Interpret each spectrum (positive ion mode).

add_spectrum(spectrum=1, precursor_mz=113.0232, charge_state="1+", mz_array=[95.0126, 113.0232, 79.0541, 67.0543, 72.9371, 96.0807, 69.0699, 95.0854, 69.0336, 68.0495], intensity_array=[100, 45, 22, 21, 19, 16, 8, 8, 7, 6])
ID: Likely formula C5H4O3 ([M+H]+, ion C5H5O3+). Confidence 1.00. tR 3.7 min.
Annotated peaks: m/z 113.0232 C5H5O3+ precursor | m/z 95.0126 C5H3O2+ | m/z 69.0336 C4H5O+
Structure candidates for C5H4O3 [M+H]+, most likely first: 2-Furoic acid, O=C(O)c1ccco1, p=36% | 3-Furoic acid, O=C(O)c1ccoc1, p=3% | not listed, p=61%

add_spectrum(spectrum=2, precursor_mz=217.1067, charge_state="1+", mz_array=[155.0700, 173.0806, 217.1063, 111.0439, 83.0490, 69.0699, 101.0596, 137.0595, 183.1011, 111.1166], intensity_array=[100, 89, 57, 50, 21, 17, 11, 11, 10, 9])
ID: Ion formula C10H17O5+; adduct and structure open. Confidence 0.99. tR 3.5 min.
Annotated peaks: m/z 217.1063 C10H17O5+ precursor | m/z 173.0806 C8H13O4+ | m/z 155.0700 C8H11O3+ | m/z 137.0595 C8H9O2+ | m/z 111.1166 C8H15+ | m/z 111.0439 C6H7O2+ | m/z 101.0596 C5H9O2+ | m/z 83.0490 C5H7O+ | m/z 69.0699 C5H9+

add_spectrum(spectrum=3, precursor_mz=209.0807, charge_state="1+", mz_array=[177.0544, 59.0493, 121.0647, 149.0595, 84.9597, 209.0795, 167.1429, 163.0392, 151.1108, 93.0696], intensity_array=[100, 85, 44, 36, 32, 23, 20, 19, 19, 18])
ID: Ion formula C11H13O4+; adduct and structure open. Confidence 1.00. tR 3.7 min.
Annotated peaks: m/z 209.0795 C11H13O4+ precursor | m/z 177.0544 C10H9O3+ | m/z 163.0392 C9H7O3+ | m/z 149.0595 C9H9O2+ | m/z 121.0647 C8H9O+ | m/z 93.0696 C7H9+ | m/z 59.0493 C3H7O+

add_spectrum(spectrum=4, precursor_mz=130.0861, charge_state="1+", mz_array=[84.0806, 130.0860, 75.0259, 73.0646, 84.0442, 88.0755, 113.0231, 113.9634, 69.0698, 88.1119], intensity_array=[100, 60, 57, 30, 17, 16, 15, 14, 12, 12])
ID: Likely formula C6H11NO2 ([M+H]+, ion C6H12NO2+). Confidence 0.97. tR 3.8 min.
Annotated peaks: m/z 130.0860 C6H12NO2+ precursor | m/z 88.0755 C4H10NO+ | m/z 84.0806 C5H10N+ | m/z 84.0442 C4H6NO+ | m/z 73.0646 C4H9O+ | m/z 69.0698 C5H9+

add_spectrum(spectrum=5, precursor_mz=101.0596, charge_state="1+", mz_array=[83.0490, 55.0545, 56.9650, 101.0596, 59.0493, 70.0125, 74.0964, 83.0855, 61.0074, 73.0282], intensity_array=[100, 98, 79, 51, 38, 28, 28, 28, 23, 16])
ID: Ion formula C5H9O2+; adduct and structure open. Possibly formed in the source. Confidence 1.00. tR 3.7 min.
Annotated peaks: m/z 101.0596 C5H9O2+ precursor | m/z 83.0490 C5H7O+ | m/z 73.0282 C3H5O2+ | m/z 59.0493 C3H7O+ | m/z 55.0545 C4H7+

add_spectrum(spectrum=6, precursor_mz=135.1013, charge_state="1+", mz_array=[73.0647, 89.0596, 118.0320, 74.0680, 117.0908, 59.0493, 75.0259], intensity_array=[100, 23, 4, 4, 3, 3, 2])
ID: Ion formula C6H15O3+; adduct and structure open. Confidence 1.00. tR 3.7 min.
Annotated peaks: m/z 89.0596 C4H9O2+ | m/z 73.0647 C4H9O+

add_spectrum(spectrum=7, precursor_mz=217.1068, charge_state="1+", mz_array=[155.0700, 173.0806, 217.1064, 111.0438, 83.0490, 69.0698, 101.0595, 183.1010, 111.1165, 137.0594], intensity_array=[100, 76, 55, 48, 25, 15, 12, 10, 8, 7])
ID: Ion formula C10H17O5+; adduct and structure open. Confidence 0.99. tR 3.6 min.
Annotated peaks: m/z 217.1064 C10H17O5+ precursor | m/z 173.0806 C8H13O4+ | m/z 155.0700 C8H11O3+ | m/z 137.0594 C8H9O2+ | m/z 111.1165 C8H15+ | m/z 111.0438 C6H7O2+ | m/z 101.0595 C5H9O2+ | m/z 83.0490 C5H7O+ | m/z 69.0698 C5H9+

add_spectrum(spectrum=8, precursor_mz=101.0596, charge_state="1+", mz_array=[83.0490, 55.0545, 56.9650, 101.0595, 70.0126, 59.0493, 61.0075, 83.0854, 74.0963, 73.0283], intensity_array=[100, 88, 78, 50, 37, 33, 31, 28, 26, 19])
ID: Ion formula C5H9O2+; adduct and structure open. Possibly formed in the source. Confidence 1.00. tR 3.5 min.
Annotated peaks: m/z 101.0595 C5H9O2+ precursor | m/z 83.0490 C5H7O+ | m/z 73.0283 C3H5O2+ | m/z 59.0493 C3H7O+ | m/z 55.0545 C4H7+

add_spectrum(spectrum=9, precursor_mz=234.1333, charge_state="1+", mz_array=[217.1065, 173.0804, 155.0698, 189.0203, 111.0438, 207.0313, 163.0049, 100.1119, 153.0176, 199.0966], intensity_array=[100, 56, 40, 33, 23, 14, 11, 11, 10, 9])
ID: Ion formula C10H20NO5+; adduct and structure open. Confidence 1.00. tR 3.6 min.
Annotated peaks: m/z 217.1065 C10H17O5+ | m/z 199.0966 C10H15O4+ | m/z 173.0804 C8H13O4+ | m/z 155.0698 C8H11O3+ | m/z 111.0438 C6H7O2+

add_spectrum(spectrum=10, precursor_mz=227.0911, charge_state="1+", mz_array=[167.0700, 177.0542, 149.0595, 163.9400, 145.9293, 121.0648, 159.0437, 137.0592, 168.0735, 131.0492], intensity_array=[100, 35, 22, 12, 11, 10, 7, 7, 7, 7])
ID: Likely formula C11H14O5 ([M+H]+, ion C11H15O5+). Confidence 0.96. tR 3.6 min.
Annotated peaks: m/z 177.0542 C10H9O3+ | m/z 167.0700 C9H11O3+ | m/z 159.0437 C10H7O2+ | m/z 149.0595 C9H9O2+ | m/z 137.0592 C8H9O2+ | m/z 131.0492 C9H7O+ | m/z 121.0648 C8H9O+

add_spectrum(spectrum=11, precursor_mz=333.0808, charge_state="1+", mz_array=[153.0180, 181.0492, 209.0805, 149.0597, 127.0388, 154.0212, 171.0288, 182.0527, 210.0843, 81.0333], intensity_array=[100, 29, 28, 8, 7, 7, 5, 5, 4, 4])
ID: Likely formula C13H16O10 ([M+H]+, ion C13H17O10+). Confidence 0.94. tR 3.5 min.
Annotated peaks: m/z 209.0805 C11H13O4+ | m/z 181.0492 C9H9O4+ | m/z 171.0288 C7H7O5+ | m/z 153.0180 C7H5O4+ | m/z 149.0597 C9H9O2+ | m/z 127.0388 C6H7O3+ | m/z 81.0333 C5H5O+

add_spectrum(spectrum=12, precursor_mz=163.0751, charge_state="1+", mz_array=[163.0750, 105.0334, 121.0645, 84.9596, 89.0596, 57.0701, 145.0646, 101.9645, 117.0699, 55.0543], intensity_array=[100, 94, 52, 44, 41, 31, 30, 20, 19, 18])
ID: Ion formula C10H11O2+; adduct and structure open. Possibly formed in the source. Confidence 1.00. tR 3.7 min.
Annotated peaks: m/z 163.0750 C10H11O2+ precursor | m/z 145.0646 C10H9O+ | m/z 121.0645 C8H9O+ | m/z 117.0699 C9H9+ | m/z 105.0334 C7H5O+ | m/z 55.0543 C4H7+

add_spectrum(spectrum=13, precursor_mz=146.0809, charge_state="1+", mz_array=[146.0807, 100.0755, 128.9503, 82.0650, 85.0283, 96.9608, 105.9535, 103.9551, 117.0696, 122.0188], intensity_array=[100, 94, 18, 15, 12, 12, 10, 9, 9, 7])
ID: Likely formula C6H11NO3 ([M+H]+, ion C6H12NO3+). Likely class: Carboxylic acids and derivatives. Confidence 0.93. tR 3.8 min.
Annotated peaks: m/z 146.0807 C6H12NO3+ precursor | m/z 100.0755 C5H10NO+ | m/z 85.0283 C4H5O2+ | m/z 82.0650 C5H8N+

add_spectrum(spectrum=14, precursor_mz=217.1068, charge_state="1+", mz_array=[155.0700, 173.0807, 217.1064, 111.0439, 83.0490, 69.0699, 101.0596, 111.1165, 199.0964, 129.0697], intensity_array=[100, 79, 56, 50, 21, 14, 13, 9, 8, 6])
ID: Ion formula C10H17O5+; adduct and structure open. Confidence 0.99. tR 3.3 min.
Annotated peaks: m/z 217.1064 C10H17O5+ precursor | m/z 199.0964 C10H15O4+ | m/z 173.0807 C8H13O4+ | m/z 155.0700 C8H11O3+ | m/z 111.1165 C8H15+ | m/z 111.0439 C6H7O2+ | m/z 101.0596 C5H9O2+ | m/z 83.0490 C5H7O+ | m/z 69.0699 C5H9+

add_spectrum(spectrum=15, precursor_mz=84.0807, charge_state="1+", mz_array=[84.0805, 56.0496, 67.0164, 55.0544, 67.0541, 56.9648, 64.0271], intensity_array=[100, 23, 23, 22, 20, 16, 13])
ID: Ion formula C5H10N+; adduct and structure open. Confidence 1.00. tR 3.7 min.
Annotated peaks: m/z 84.0805 C5H10N+ precursor | m/z 67.0541 C5H7+ | m/z 56.0496 C3H6N+ | m/z 55.0544 C4H7+

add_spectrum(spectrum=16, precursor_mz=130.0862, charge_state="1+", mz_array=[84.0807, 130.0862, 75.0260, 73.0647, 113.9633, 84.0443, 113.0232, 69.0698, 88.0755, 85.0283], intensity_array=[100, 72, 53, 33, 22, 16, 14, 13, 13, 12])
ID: Likely formula C6H11NO2 ([M+H]+, ion C6H12NO2+). Confidence 0.97. tR 3.6 min.
Annotated peaks: m/z 130.0862 C6H12NO2+ precursor | m/z 88.0755 C4H10NO+ | m/z 85.0283 C4H5O2+ | m/z 84.0807 C5H10N+ | m/z 84.0443 C4H6NO+ | m/z 73.0647 C4H9O+ | m/z 69.0698 C5H9+

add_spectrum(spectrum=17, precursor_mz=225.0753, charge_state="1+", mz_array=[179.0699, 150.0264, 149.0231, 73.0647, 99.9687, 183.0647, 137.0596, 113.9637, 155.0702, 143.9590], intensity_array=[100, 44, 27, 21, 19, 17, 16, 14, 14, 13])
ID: Likely formula C11H12O5 ([M+H]+, ion C11H13O5+). Confidence 0.94. tR 3.3 min.
Annotated peaks: m/z 183.0647 C9H11O4+ | m/z 179.0699 C10H11O3+ | m/z 155.0702 C8H11O3+ | m/z 149.0231 C8H5O3+ | m/z 137.0596 C8H9O2+ | m/z 73.0647 C4H9O+

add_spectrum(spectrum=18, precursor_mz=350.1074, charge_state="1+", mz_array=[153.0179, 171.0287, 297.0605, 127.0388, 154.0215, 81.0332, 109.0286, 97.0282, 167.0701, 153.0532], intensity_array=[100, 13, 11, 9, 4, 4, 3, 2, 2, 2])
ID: Likely formula C13H16O10 ([M+NH4]+, ion C13H20NO10+). Confidence 0.99. tR 3.7 min.
Annotated peaks: m/z 297.0605 C13H13O8+ | m/z 171.0287 C7H7O5+ | m/z 153.0179 C7H5O4+ | m/z 127.0388 C6H7O3+
Structure candidates for C13H16O10 [M+NH4]+, most likely first: 6-O-galloyl-glucose, O=C(OCC1OC(O)C(O)C(O)C1O)c1cc(O)c(O)c(O)c1, p=17% | 6-O-Galloylglucose, O=CC(O)C(O)C(O)C(O)COC(=O)c1cc(O)c(O)c(O)c1, p=4% | not listed, p=79%

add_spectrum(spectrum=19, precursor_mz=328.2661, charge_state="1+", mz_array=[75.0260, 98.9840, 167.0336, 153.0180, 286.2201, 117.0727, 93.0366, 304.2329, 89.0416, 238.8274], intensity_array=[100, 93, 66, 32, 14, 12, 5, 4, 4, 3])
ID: No confident match or formula. tR 3.5 min.

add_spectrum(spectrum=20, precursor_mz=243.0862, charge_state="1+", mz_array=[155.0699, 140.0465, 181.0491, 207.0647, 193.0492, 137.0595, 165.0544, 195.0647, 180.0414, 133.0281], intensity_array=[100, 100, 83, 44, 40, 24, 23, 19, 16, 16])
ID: Likely formula C11H14O6 ([M+H]+, ion C11H15O6+). Confidence 0.99. tR 3.8 min.
Annotated peaks: m/z 207.0647 C11H11O4+ | m/z 195.0647 C10H11O4+ | m/z 193.0492 C10H9O4+ | m/z 181.0491 C9H9O4+ | m/z 180.0414 C9H8O4+• | m/z 165.0544 C9H9O3+ | m/z 155.0699 C8H11O3+ | m/z 140.0465 C7H8O3+• | m/z 137.0595 C8H9O2+ | m/z 133.0281 C8H5O2+
Structure candidates for C11H14O6 [M+H]+, most likely first: 2,3-dihydroxy-1-(4-hydroxy-3,5-dimethoxyphenyl)propan-1-one, COc1cc(C(=O)C(O)CO)cc(OC)c1O, p=48% | methyl 2-hydroxy-2-(4-hydroxy-3,5-dimethoxyphenyl)acetate, COC(=O)C(O)c1cc(OC)c(O)c(OC)c1, p=4% | not listed, p=48%

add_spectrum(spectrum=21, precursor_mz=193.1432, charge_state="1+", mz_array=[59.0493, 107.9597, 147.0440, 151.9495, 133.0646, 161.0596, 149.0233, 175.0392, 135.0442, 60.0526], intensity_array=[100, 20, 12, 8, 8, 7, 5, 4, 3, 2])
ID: Likely formula C9H20O4 ([M+H]+, ion C9H21O4+). Likely class: Organooxygen compounds. Confidence 0.94. tR 3.5 min.
Annotated peaks: m/z 59.0493 C3H7O+
Structure candidates for C9H20O4 [M+H]+, most likely first: 2-[2-(2-hydroxypropoxy)propoxy]propan-1-ol, CC(O)COC(C)COC(C)CO, p=26% | 3-[3-(3-hydroxypropoxy)propoxy]propan-1-ol, OCCCOCCCOCCCO, p=3% | not listed, p=71%

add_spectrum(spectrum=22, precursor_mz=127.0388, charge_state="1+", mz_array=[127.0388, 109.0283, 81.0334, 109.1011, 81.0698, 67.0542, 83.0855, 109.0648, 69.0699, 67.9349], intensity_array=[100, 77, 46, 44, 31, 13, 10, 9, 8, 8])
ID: Ion formula C6H7O3+; adduct and structure open. Possibly formed in the source. Confidence 1.00. tR 3.5 min.
Annotated peaks: m/z 127.0388 C6H7O3+ precursor | m/z 109.0283 C6H5O2+ | m/z 81.0334 C5H5O+

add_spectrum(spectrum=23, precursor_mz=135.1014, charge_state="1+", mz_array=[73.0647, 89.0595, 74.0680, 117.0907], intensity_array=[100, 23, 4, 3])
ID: Ion formula C6H15O3+; adduct and structure open. Confidence 1.00. tR 3.9 min.
Annotated peaks: m/z 89.0595 C4H9O2+ | m/z 73.0647 C4H9O+

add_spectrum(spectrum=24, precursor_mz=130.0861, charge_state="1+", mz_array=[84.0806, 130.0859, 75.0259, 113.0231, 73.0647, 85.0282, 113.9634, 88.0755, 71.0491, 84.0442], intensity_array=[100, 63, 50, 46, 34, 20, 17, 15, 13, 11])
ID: Likely formula C6H11NO2 ([M+H]+, ion C6H12NO2+). Confidence 0.95. tR 3.3 min.
Annotated peaks: m/z 130.0859 C6H12NO2+ precursor | m/z 88.0755 C4H10NO+ | m/z 85.0282 C4H5O2+ | m/z 84.0806 C5H10N+ | m/z 84.0442 C4H6NO+ | m/z 73.0647 C4H9O+ | m/z 71.0491 C4H7O+

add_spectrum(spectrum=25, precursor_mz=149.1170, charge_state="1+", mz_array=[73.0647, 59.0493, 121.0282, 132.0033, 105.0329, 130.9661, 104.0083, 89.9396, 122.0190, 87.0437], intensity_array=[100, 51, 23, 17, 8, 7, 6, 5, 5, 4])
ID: Likely formula C7H16O3 ([M+H]+, ion C7H17O3+). Confidence 0.97. tR 3.8 min.
Annotated peaks: m/z 87.0437 C4H7O2+ | m/z 73.0647 C4H9O+ | m/z 59.0493 C3H7O+

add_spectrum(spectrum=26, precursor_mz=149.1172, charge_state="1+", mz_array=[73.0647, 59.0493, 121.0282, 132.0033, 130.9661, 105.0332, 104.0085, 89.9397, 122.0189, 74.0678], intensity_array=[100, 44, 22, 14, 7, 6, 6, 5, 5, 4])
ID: Likely formula C7H16O3 ([M+H]+, ion C7H17O3+). Confidence 0.98. tR 3.6 min.
Annotated peaks: m/z 73.0647 C4H9O+ | m/z 59.0493 C3H7O+

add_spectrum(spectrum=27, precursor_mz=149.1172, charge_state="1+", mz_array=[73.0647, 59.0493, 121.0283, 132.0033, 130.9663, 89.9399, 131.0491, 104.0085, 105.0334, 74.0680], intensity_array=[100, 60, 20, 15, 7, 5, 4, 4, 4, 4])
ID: Likely formula C7H16O3 ([M+H]+, ion C7H17O3+). Confidence 0.98. tR 3.4 min.
Annotated peaks: m/z 73.0647 C4H9O+ | m/z 59.0493 C3H7O+

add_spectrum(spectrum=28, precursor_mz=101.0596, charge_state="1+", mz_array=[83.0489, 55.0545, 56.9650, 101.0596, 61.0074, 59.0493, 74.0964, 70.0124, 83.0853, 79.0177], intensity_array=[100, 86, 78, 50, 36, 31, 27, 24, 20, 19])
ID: Ion formula C5H9O2+; adduct and structure open. Possibly formed in the source. Confidence 1.00. tR 3.4 min.
Annotated peaks: m/z 101.0596 C5H9O2+ precursor | m/z 83.0489 C5H7O+ | m/z 59.0493 C3H7O+ | m/z 55.0545 C4H7+

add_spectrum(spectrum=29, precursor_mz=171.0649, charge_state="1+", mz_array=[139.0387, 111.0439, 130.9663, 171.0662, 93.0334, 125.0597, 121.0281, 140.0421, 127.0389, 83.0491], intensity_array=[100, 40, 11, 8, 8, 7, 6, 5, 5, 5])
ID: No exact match. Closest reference: 2,6-Dimethoxy-4-methylphenol, COc1cc(C)cc(OC)c1O ([M+H]+ 169.0859), shifted by +1.9793 (+O -CH2). Ion C8H11O4+, neutral C8H10O4. The scaffold is a hypothesis. tR 3.9 min.
Annotated peaks: m/z 171.0662 C8H11O4+ precursor | m/z 139.0387 C7H7O3+ | m/z 111.0439 C6H7O2+ | m/z 93.0334 C6H5O+ | m/z 83.0491 C5H7O+

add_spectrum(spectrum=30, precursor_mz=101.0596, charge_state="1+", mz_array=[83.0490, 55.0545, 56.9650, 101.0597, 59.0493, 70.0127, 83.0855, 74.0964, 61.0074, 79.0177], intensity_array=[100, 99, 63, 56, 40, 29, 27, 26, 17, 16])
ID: Likely formula C5H8O2 ([M+H]+, ion C5H9O2+). Confidence 0.96. tR 3.9 min.
Annotated peaks: m/z 101.0597 C5H9O2+ precursor | m/z 83.0490 C5H7O+ | m/z 59.0493 C3H7O+ | m/z 55.0545 C4H7+
Structure candidates for C5H8O2 [M+H]+, most likely first: Acetylacetone, CC(=O)CC(C)=O, p=35% | 4-Oxopentanal, CC(=O)CCC=O, p=10% | Glutaraldehyde, O=CCCCC=O, p=9% | not listed, p=46%

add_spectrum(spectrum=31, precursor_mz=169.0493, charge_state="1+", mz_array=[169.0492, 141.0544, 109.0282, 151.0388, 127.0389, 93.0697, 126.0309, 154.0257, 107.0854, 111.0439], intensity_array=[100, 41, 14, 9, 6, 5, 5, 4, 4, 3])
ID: Ion formula C8H9O4+; adduct and structure open. Confidence 1.00. tR 4.0 min.
Annotated peaks: m/z 169.0492 C8H9O4+ precursor | m/z 151.0388 C8H7O3+ | m/z 141.0544 C7H9O3+ | m/z 127.0389 C6H7O3+ | m/z 126.0309 C6H6O3+• | m/z 111.0439 C6H7O2+ | m/z 109.0282 C6H5O2+

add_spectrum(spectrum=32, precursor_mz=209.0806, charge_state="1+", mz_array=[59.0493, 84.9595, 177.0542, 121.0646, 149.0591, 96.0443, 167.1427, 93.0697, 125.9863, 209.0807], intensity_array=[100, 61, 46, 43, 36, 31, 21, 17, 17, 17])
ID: Ion formula C11H13O4+; adduct and structure open. Confidence 1.00. tR 3.5 min.
Annotated peaks: m/z 209.0807 C11H13O4+ precursor | m/z 177.0542 C10H9O3+ | m/z 149.0591 C9H9O2+ | m/z 121.0646 C8H9O+ | m/z 93.0697 C7H9+ | m/z 59.0493 C3H7O+
Structure candidates for C11H12O4 [M+H]+, most likely first: Sinapaldehyde, COc1cc(C=CC=O)cc(OC)c1O, p=19% | Methyl ferulate, COC(=O)C=Cc1ccc(O)c(OC)c1, p=6% | not listed, p=75%

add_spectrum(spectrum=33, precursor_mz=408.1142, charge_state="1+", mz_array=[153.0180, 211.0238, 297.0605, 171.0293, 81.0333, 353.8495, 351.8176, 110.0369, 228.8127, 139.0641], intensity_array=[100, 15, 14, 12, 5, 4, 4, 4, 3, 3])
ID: Unassigned. tR 3.4 min.

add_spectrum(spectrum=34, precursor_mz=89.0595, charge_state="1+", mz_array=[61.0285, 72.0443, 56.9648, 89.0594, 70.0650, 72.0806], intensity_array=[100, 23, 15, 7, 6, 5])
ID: Ion formula C4H9O2+; adduct and structure open. Possibly formed in the source. Confidence 0.98. tR 3.9 min.
Annotated peaks: m/z 89.0594 C4H9O2+ precursor | m/z 61.0285 C2H5O2+

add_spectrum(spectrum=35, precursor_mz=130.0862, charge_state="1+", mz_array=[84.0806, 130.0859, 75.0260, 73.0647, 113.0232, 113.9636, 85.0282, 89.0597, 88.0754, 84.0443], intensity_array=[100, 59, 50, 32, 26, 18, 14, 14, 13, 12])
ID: Likely formula C6H11NO2 ([M+H]+, ion C6H12NO2+). Confidence 0.96. tR 3.4 min.
Annotated peaks: m/z 130.0859 C6H12NO2+ precursor | m/z 89.0597 C4H9O2+ | m/z 88.0754 C4H10NO+ | m/z 85.0282 C4H5O2+ | m/z 84.0806 C5H10N+ | m/z 84.0443 C4H6NO+ | m/z 73.0647 C4H9O+

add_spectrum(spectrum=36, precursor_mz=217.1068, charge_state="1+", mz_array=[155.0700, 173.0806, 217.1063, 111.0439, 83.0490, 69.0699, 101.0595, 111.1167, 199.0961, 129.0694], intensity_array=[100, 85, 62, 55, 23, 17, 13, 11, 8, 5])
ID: Ion formula C10H17O5+; adduct and structure open. Confidence 0.99. tR 3.8 min.
Annotated peaks: m/z 217.1063 C10H17O5+ precursor | m/z 199.0961 C10H15O4+ | m/z 173.0806 C8H13O4+ | m/z 155.0700 C8H11O3+ | m/z 111.1167 C8H15+ | m/z 111.0439 C6H7O2+ | m/z 101.0595 C5H9O2+ | m/z 83.0490 C5H7O+ | m/z 69.0699 C5H9+

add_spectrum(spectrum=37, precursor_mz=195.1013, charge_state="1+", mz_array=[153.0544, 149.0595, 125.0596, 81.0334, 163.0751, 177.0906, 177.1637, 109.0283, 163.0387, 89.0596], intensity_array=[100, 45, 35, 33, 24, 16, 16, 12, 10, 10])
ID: Ion formula C11H15O3+; adduct and structure open. Confidence 1.00. tR 3.2 min.
Annotated peaks: m/z 177.0906 C11H13O2+ | m/z 163.0751 C10H11O2+ | m/z 153.0544 C8H9O3+ | m/z 149.0595 C9H9O2+ | m/z 125.0596 C7H9O2+ | m/z 109.0283 C6H5O2+ | m/z 81.0334 C5H5O+

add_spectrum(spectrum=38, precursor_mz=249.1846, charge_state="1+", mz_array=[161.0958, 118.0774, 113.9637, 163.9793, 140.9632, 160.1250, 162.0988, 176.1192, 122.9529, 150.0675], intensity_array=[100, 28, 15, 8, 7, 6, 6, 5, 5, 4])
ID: Ion formula C16H25O2+; adduct and structure open. Possibly formed in the source. Confidence 0.97. tR 4.0 min.
Annotated peaks: m/z 161.0958 C11H13O+ | m/z 118.0774 C9H10+•

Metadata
Organisms in the study include: Aspergillaceae sp., Meruliaceae sp.
Mass spectrometer: Q Exactive Plus
Material: unwetted wood shavings
Extract: 50/50 methanol/water
Data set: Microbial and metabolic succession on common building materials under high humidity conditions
